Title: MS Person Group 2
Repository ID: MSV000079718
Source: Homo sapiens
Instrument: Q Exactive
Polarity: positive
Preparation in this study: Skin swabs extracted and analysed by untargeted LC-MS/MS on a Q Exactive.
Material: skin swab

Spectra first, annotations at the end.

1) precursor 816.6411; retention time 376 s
83.0861 4.7 = C6H11+, 85.1017 16.4 = C6H13+, 87.0446 11.9 = C4H7O2+
89.0602 100.0 = C4H9O2+, 90.0635 4.0, 97.1016 7.2 = C7H13+
111.1172 4.3 = C8H15+, 117.0912 9.7 = C6H13O2+, 133.0860 53.0 = C6H13O3+
177.1121 16.2 = C8H17O4+
2) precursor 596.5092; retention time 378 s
83.0861 4.7 = C6H11+, 85.1017 15.7 = C6H13+, 87.0446 5.7 = C4H7O2+
89.0602 100.0, 97.1016 7.3 = C7H13+, 117.0912 5.7 = C6H13O2+
133.0860 52.2, 177.1120 15.6, 327.2008 6.7 = C14H31O8+
579.4834 7.6 = C32H67O8+ (NH3 lost)
3) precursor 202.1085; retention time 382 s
79.0297 4.7 = C4H3N2+ (C6H9N3 lost), 93.0452 7.0 = C5H5N2+ (C5H7N3 lost), 120.0558 19.5 = C6H6N3+ (C4H6N2 lost)
121.0643 5.7, 134.0714 6.8 = C7H8N3+ (C3H4N2 lost), 161.0821 100.0 = C8H9N4+ (C2H3N lost)
162.0886 9.1, 175.0978 4.9 = C9H11N4+ (HCN lost), 179.0927 11.7
202.1087 27.9 = C10H12N5+ precursor
4) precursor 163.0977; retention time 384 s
81.0453 38.0 = C4H5N2+ (C4H6N2 lost), 82.0531 30.6, 83.0609 11.6 = C4H7N2+ (C4H4N2 lost)
95.0608 13.6 = C5H7N2+ (C3H4N2 lost), 105.0338 23.6, 122.0715 100.0 = C6H8N3+ (C2H3N lost)
123.0792 36.5 = C6H9N3+•, 136.0869 35.5 = C7H10N3+ (HCN lost), 140.0818 12.3
163.0977 86.8 = C8H11N4+ precursor
5) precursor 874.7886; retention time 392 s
81.0705 84.8 = C6H9+, 83.0861 37.8 = C6H11+, 95.0860 76.9 = C7H11+
109.1015 53.8 = C8H13+, 117.0913 41.1 = C6H13O2+, 575.5031 100.0 = C37H67O4+
576.5032 47.2, 577.5191 96.1 = C37H69O4+, 601.5183 84.5 = C39H69O4+
602.5201 52.1
6) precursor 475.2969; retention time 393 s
251.0218 3.8, 251.0465 77.2 = C12H12O4P+, 252.0500 11.1
307.0753 3.3, 307.1091 68.5 = C16H20O4P+ (C12H24 lost), 308.1128 13.5
363.1717 100.0 = C20H28O4P+ (C8H16 lost), 364.1751 27.9, 419.2344 18.9 = C24H36O4P+ (C4H8 lost)
420.2371 6.6
7) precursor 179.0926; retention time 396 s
95.0609 22.1 = C5H7N2+ (C3H4N2O lost), 97.0764 8.3 = C5H9N2+ (C3H2N2O lost), 110.0716 12.8 = C5H8N3+ (C3H3NO lost)
112.0872 8.5 = C5H10N3+ (C3HNO lost), 122.0715 8.6 = C6H8N3+ (C2H3NO lost), 136.0870 13.1 = C7H10N3+ (HNCO lost)
137.0822 100.0 = C6H9N4+ (C2H2O lost), 138.1023 12.9, 139.0977 8.4
179.0929 21.5 = C8H11N4O+ precursor
8) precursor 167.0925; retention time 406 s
109.0764 3.4, 111.0920 2.1, 122.0715 2.1
124.0871 10.3 = C6H10N3+ (HNCO lost), 125.0823 100.0 = C5H9N4+ (C2H2O lost), 126.0857 5.7
150.1025 4.1, 167.0924 13.7 = C7H11N4O+ precursor
9) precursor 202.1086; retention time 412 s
79.0296 4.9 = C4H3N2+ (C6H9N3 lost), 93.0452 6.5 = C5H5N2+ (C5H7N3 lost), 120.0559 16.8 = C6H6N3+ (C4H6N2 lost)
121.0642 5.8, 134.0714 6.8 = C7H8N3+ (C3H4N2 lost), 161.0822 100.0 = C8H9N4+ (C2H3N lost)
162.0868 9.0, 175.0978 4.9 = C9H11N4+ (HCN lost), 179.0927 12.1
202.1086 28.5 = C10H12N5+ precursor
10) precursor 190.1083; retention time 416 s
80.0501 15.0 = C5H6N+ (C4H6N4 lost), 107.0608 19.9 = C6H7N2+ (C3H5N3 lost), 108.0562 14.8 = C5H6N3+ (C4H6N2 lost)
109.0763 9.9 = C6H9N2+ (C3H3N3 lost), 110.0717 15.7 = C5H8N3+ (C4H4N2 lost), 124.0871 13.6 = C6H10N3+ (C3H2N2 lost)
148.0868 29.3 = C8H10N3+ (CH2N2 lost), 149.0821 100.0 = C7H9N4+ (C2H3N lost), 150.0888 10.1
190.1085 26.3 = C9H12N5+ precursor
11) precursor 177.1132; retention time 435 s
82.0531 24.9, 94.0531 19.8 = C5H6N2+•, 95.0609 44.0 = C5H7N2+ (C4H6N2 lost)
110.0716 31.2 = C5H8N3+ (C4H5N lost), 119.0491 22.6, 134.0714 50.4 = C7H8N3+ (C2H5N lost)
135.0794 83.2 = C7H9N3+•, 136.0876 59.5 = C7H10N3+ (C2H3N lost), 137.0822 100.0 = C6H9N4+ (C3H4 lost)
177.1132 57.5 = C9H13N4+ precursor
12) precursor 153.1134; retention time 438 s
85.0766 10.9 = C4H9N2+ (C3H4N2 lost), 95.0608 20.8 = C5H7N2+ (C2H6N2 lost), 97.0765 9.2 = C5H9N2+ (C2H4N2 lost)
109.0764 13.1 = C6H9N2+ (CH4N2 lost), 110.0717 20.8 = C5H8N3+ (C2H5N lost), 111.0800 22.1
111.0919 41.8 = C6H11N2+ (CH2N2 lost), 112.0873 100.0 = C5H10N3+ (C2H3N lost), 136.0869 34.3 = C7H10N3+ (NH3 lost)
153.1133 51.5 = C7H13N4+ precursor
13) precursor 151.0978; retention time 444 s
83.0609 14.4 = C4H7N2+ (C3H4N2 lost), 109.0764 23.8 = C6H9N2+ (CH2N2 lost), 110.0716 66.1 = C5H8N3+ (C2H3N lost)
111.0795 100.0, 111.0913 20.5 = C6H11N2+ (CN2 lost), 112.0876 29.7 = C5H10N3+ (C2HN lost)
124.0871 21.1 = C6H10N3+ (HCN lost), 134.0713 12.5 = C7H8N3+ (NH3 lost), 136.0868 11.5
151.0977 95.0 = C7H11N4+ precursor
14) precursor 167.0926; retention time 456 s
97.0764 2.6, 109.0763 6.0 = C6H9N2+ (CH2N2O lost), 111.0919 3.3
122.0714 3.0, 124.0871 12.2 = C6H10N3+ (HNCO lost), 125.0823 100.0 = C5H9N4+ (C2H2O lost)
126.0857 6.1, 126.1023 2.4, 150.1024 6.6
167.0924 14.6 = C7H11N4O+ precursor
15) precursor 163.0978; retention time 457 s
81.0453 34.1 = C4H5N2+ (C4H6N2 lost), 82.0531 28.9, 83.0610 13.4 = C4H7N2+ (C4H4N2 lost)
95.0608 14.8 = C5H7N2+ (C3H4N2 lost), 97.0765 11.1 = C5H9N2+ (C3H2N2 lost), 122.0715 89.8 = C6H8N3+ (C2H3N lost)
123.0792 31.3 = C6H9N3+•, 136.0869 37.5 = C7H10N3+ (HCN lost), 140.0818 11.0
163.0978 100.0 = C8H11N4+ precursor
16) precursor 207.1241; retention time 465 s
80.9484 19.3, 83.0610 17.9 = C4H7N2+ (C6H8N2O lost), 115.9644 11.3
124.0871 50.2 = C6H10N3+ (C4H5NO lost), 148.0869 39.1 = C8H10N3+ (C2H5NO lost), 149.0709 24.9 = C8H9N2O+ (C2H6N2 lost)
150.0659 14.8 = C7H8N3O+ (C3H7N lost), 165.1135 100.0 = C8H13N4+ (C2H2O lost), 166.0974 36.6 = C8H12N3O+ (C2H3N lost)
207.1239 36.2 = C10H15N4O+ precursor
17) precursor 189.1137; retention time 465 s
107.0607 65.1 = C6H7N2+ (C4H6N2 lost), 108.0640 4.4, 121.9730 2.1
148.0869 69.6 = C8H10N3+ (C2H3N lost), 149.0911 6.5, 189.1135 100.0 = C10H13N4+ precursor
18) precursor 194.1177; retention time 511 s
82.9347 3.6, 89.0602 8.4, 107.0508 3.7
135.0441 53.9 = C8H7O2+ (C3H9N lost), 136.0476 4.6, 141.9724 7.2
142.9782 5.2, 170.9730 14.2, 172.9529 4.2
194.1175 100.0 = C11H16NO2+ precursor
19) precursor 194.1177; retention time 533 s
89.0603 7.3, 107.0496 3.5 = C7H7O+ (C4H9NO lost), 109.9602 3.3
135.0441 54.1 = C8H7O2+ (C3H9N lost), 136.0474 4.8, 141.9703 6.5
142.9783 3.9, 170.9730 11.0, 172.9532 3.7
194.1175 100.0 = C11H16NO2+ precursor

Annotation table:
1 (816.6411): Ion C42H90NO13+, likely [M+NH4]+ of C42H86O13; structure open.
Candidates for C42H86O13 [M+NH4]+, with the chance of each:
  CCCCCCCCCCCCCCCCCCOCCOCCOCCOCCOCCOCCOCCOCCOCCOCCOCCOCCO (30%)
  none of these (70%)
2 (596.5092): Ion C32H70NO8+, likely [M+NH4]+ of C32H66O8; structure open.
Candidates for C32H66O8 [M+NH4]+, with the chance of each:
  CCCCCCCCCCCCCCCCCCOCCOCCOCCOCCOCCOCCOCCO (51%)
  none of these (49%)
3 (202.1085): Ion formula C10H12N5+; adduct and structure open.
4 (163.0977): Ion formula C8H11N4+; adduct and structure open.
5 (874.7886): Level 3: TG 52:3 | C55H100O6 | [M+NH4]+.
6 (475.2969): Ion C28H44O4P+, likely [M+H]+ of C28H43O4P; structure open.
Candidates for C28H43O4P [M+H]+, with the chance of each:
  bis(2,4-ditert-butylphenyl) hydrogen phosphate, CC(C)(C)c1ccc(OP(=O)(O)Oc2ccc(C(C)(C)C)cc2C(C)(C)C)c(C(C)(C)C)c1 (30%)
  bis(2,6-ditert-butylphenyl) hydrogen phosphate, CC(C)(C)c1cccc(C(C)(C)C)c1OP(=O)(O)Oc1c(C(C)(C)C)cccc1C(C)(C)C (7%)
  CC(C)(C)CC(C)(C)c1ccc(OP(=O)(O)Oc2ccc(C(C)(C)CC(C)(C)C)cc2)cc1 (4%)
  bis(3,5-ditert-butylphenyl) hydrogen phosphate, CC(C)(C)c1cc(OP(=O)(O)Oc2cc(C(C)(C)C)cc(C(C)(C)C)c2)cc(C(C)(C)C)c1 (3%)
  none of these (56%)
7 (179.0926): Ion formula C8H11N4O+; adduct and structure open.
8 (167.0925): Ion formula C7H11N4O+; adduct and structure open.
9 (202.1086): Ion formula C10H12N5+; adduct and structure open.
10 (190.1083): Ion formula C9H12N5+; adduct and structure open.
11 (177.1132): Ion formula C9H13N4+; adduct and structure open.
12 (153.1134): Ion formula C7H13N4+; adduct and structure open.
13 (151.0978): Ion formula C7H11N4+; adduct and structure open.
14 (167.0926): Ion C7H11N4O+, likely [M+H]+ of C7H10N4O; structure open.
Candidates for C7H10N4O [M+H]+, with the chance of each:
  CC(=O)Nc1nc(C)nc(C)n1 (in silico) (6%)
  CC(=O)Nc1nnc(C)c(C)n1 (in silico) (5%)
  N-[6-(methylamino)pyrimidin-4-yl]acetamide, CNc1cc(NC(C)=O)ncn1 (4%)
  none of these (85%)
15 (163.0978): Ion formula C8H11N4+; adduct and structure open.
16 (207.1241): Ion formula C10H15N4O+; adduct and structure open.
17 (189.1137): Ion formula C10H13N4+; adduct and structure open.
18 (194.1177): Ion formula C11H16NO2+; adduct and structure open.
19 (194.1177): Ion formula C11H16NO2+; adduct and structure open.
